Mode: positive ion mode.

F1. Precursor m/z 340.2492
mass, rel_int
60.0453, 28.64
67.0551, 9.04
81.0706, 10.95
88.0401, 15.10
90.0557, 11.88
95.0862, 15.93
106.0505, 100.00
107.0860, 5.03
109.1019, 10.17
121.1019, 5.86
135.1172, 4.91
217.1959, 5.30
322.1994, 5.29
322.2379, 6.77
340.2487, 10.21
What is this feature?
Level 3: related to FA 15:1 amide of serine, with +C (+12.0000 Da). Likely C19H33NO4, observed as [M+H]+. Treat the relationship as a lead only. Retention 12.2 min.
Annotated peaks: 340.2487 precursor | 135.1172 C10H15+ | 121.1019 C9H13+ | 109.1019 C8H13+ | 107.0860 C8H11+ | 106.0505 C3H8NO3+ | 95.0862 C7H11+ | 88.0401 C3H6NO2+ | 81.0706 C6H9+ | 67.0551 C5H7+ | 60.0453 C2H6NO+

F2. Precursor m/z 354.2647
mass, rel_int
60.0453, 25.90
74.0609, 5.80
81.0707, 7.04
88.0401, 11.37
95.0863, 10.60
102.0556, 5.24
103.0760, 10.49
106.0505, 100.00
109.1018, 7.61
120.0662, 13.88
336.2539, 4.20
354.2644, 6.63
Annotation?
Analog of FA 14:1 amide of threonine; mass difference +26.0157, +C2H2. So [M+H]+ of C20H35NO4. Suggests C2H2 more (two carbons and a double bond). Treat the relationship as a lead only. Retention 12.3 min.
Annotated peaks: 354.2644 precursor | 336.2539 C20H34NO3+ (H2O lost) | 120.0662 C4H10NO3+ | 109.1018 C8H13+ | 106.0505 C3H8NO3+ | 102.0556 C4H8NO2+ | 95.0863 C7H11+ | 88.0401 C3H6NO2+ | 81.0707 C6H9+ | 74.0609 C3H8NO+ | 60.0453 C2H6NO+

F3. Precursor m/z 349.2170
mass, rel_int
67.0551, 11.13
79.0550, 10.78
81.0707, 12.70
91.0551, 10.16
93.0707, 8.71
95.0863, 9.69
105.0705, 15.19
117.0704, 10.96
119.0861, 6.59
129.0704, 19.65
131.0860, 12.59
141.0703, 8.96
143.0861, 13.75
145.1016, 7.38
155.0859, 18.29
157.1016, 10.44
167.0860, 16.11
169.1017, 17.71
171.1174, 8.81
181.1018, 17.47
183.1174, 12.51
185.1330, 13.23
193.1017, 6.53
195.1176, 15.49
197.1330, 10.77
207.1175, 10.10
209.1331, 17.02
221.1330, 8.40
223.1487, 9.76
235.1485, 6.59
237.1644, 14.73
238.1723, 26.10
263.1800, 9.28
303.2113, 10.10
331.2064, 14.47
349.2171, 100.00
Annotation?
Ion formula C24H29O2+; adduct and structure open. Retention 12.3 min.
Annotated peaks: 349.2171 precursor | 331.2064 C24H27O+ (H2O lost) | 303.2113 C23H27+ (CH2O2 lost) | 263.1800 C20H23+ (C4H6O2 lost) | 238.1723 C18H22+• | 237.1644 C18H21+ | 235.1485 C18H19+ | 223.1487 C17H19+ | 221.1330 C17H17+ | 209.1331 C16H17+ | 207.1175 C16H15+ | 197.1330 C15H17+ | 195.1176 C15H15+ | 193.1017 C15H13+ | 185.1330 C14H17+ | 183.1174 C14H15+ | 181.1018 C14H13+ | 171.1174 C13H15+ | 169.1017 C13H13+ | 167.0860 C13H11+ | 157.1016 C12H13+ | 155.0859 C12H11+ | 145.1016 C11H13+ | 143.0861 C11H11+ | 141.0703 C11H9+ | 131.0860 C10H11+ | 129.0704 C10H9+ | 119.0861 C9H11+ | 117.0704 C9H9+ | 105.0705 C8H9+ | 95.0863 C7H11+ | 93.0707 C7H9+ | 91.0551 C7H7+ | 81.0707 C6H9+ | 79.0550 C6H7+ | 67.0551 C5H7+

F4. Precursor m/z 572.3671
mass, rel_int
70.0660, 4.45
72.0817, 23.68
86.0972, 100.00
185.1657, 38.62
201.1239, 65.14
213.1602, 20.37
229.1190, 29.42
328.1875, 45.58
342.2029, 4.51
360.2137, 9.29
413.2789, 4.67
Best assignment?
Ion C27H50N5O8+, likely [M+H]+ of C27H49N5O8; structure open. Retention 12.3 min.
Annotated peaks: 360.2137 C16H30N3O6+ | 342.2029 C16H28N3O5+ | 328.1875 C15H26N3O5+ | 229.1190 C10H17N2O4+ | 213.1602 C11H21N2O2+ | 201.1239 C9H17N2O3+ | 185.1657 C10H21N2O+ | 86.0972 C5H12N+ | 72.0817 C4H10N+ | 70.0660 C4H8N+

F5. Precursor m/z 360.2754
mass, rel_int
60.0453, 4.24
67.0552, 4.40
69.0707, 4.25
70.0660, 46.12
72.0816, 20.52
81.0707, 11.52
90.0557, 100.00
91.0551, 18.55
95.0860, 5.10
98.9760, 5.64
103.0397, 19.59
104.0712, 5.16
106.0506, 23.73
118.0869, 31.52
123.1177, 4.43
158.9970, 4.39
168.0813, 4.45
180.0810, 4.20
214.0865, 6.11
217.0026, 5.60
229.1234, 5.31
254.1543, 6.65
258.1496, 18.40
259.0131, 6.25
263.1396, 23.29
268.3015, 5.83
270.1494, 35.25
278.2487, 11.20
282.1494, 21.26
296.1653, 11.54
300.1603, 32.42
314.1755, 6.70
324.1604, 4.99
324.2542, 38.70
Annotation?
Ion formula C19H38NO5+; adduct and structure open. Retention 12.2 min.
Annotated peaks: 324.2542 C19H34NO3+ (2 H2O lost) | 278.2487 C18H32NO+ (CH6O4 lost) | 123.1177 C9H15+ | 118.0869 C5H12NO2+ | 106.0506 C3H8NO3+ | 104.0712 C4H10NO2+ | 103.0397 C4H7O3+ | 95.0860 C7H11+ | 91.0551 C7H7+ | 90.0557 C3H8NO2+ | 81.0707 C6H9+ | 72.0816 C4H10N+ | 70.0660 C4H8N+ | 69.0707 C5H9+ | 67.0552 C5H7+ | 60.0453 C2H6NO+

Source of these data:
Organism: Bacillus amyloliquefaciens
Mass spectrometer: Q Exactive
Preparation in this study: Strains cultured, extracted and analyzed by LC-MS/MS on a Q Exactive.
This injection: strain: GZYCT-4
Title: Tiny Earth JGI strains Batch 1
Keywords: Tiny Earth, JGI, Antibiotic Discovery
MassIVE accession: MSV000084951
